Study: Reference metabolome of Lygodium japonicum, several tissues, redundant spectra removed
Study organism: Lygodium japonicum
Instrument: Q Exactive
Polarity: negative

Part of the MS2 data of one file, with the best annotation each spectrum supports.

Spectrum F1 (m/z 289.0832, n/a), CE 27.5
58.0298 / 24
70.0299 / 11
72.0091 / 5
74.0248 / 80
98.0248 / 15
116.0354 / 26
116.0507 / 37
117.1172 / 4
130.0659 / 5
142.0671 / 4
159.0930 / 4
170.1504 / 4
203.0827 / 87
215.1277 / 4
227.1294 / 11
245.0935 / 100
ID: C14H13N2O5-; most likely C14H14N2O5 as [M-H]-. No structure assigned. Class: Carboxylic acids and derivatives. Estimated probability 1.00.
Ranked candidates for C14H14N2O5 [M-H]-: Malonyltryptophan, O=C(O)CC(=O)NC(Cc1c[nH]c2ccccc12)C(=O)O: 16%; not listed: 84%
Assigned peaks: 58.0298 = C2H4NO-; 70.0299 = C3H4NO-; 72.0091 = C2H2NO2-; 74.0248 = C2H4NO2-; 98.0248 = C4H4NO2- loss of C10H9NO3; 116.0354 = C4H6NO3- loss of C10H7NO2; 116.0507 = C8H6N- loss of C6H7NO5; 130.0659 = C9H8N- loss of C5H5NO5; 142.0671 = C10H8N- loss of C4H5NO5; 159.0930 = C10H11N2- loss of C4H2O5; 203.0827 = C11H11N2O2- loss of C3H2O3; 245.0935 = C13H13N2O3- loss of CO2

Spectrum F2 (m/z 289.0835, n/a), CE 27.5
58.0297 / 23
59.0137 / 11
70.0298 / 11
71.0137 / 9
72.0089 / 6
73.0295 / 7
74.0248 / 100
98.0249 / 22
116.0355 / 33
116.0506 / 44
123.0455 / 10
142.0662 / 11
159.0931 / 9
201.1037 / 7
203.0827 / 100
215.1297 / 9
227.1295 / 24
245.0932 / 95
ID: C14H13N2O5-; most likely C14H14N2O5 as [M-H]-. No structure assigned. Class: Carboxylic acids and derivatives. Estimated probability 0.98.
Ranked candidates for C14H14N2O5 [M-H]-: Malonyltryptophan, O=C(O)CC(=O)NC(Cc1c[nH]c2ccccc12)C(=O)O: 16%; not listed: 84%
Assigned peaks: 58.0297 = C2H4NO-; 59.0137 = C2H3O2-; 70.0298 = C3H4NO-; 71.0137 = C3H3O2-; 72.0089 = C2H2NO2-; 73.0295 = C3H5O2-; 74.0248 = C2H4NO2-; 98.0249 = C4H4NO2- loss of C10H9NO3; 116.0355 = C4H6NO3- loss of C10H7NO2; 116.0506 = C8H6N- loss of C6H7NO5; 123.0455 = C7H7O2- loss of C7H6N2O3; 142.0662 = C10H8N- loss of C4H5NO5; 159.0931 = C10H11N2- loss of C4H2O5; 201.1037 = C12H13N2O- loss of C2O4; 203.0827 = C11H11N2O2- loss of C3H2O3; 245.0932 = C13H13N2O3- loss of CO2

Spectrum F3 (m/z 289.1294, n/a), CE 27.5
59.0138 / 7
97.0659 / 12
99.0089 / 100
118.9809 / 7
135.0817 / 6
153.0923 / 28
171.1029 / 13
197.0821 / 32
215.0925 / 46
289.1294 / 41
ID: Ion formula C13H21O7-; adduct and structure open. Estimated probability 1.00.
Assigned peaks: 59.0138 = C2H3O2-; 97.0659 = C6H9O- loss of C7H12O6; 99.0089 = C4H3O3- loss of C9H18O4; 135.0817 = C9H11O- loss of C4H10O6; 153.0923 = C9H13O2- loss of C4H8O5; 171.1029 = C9H15O3- loss of C4H6O4; 197.0821 = C10H13O4- loss of C3H8O3; 215.0925 = C10H15O5- loss of C3H6O2; 289.1294 = precursor
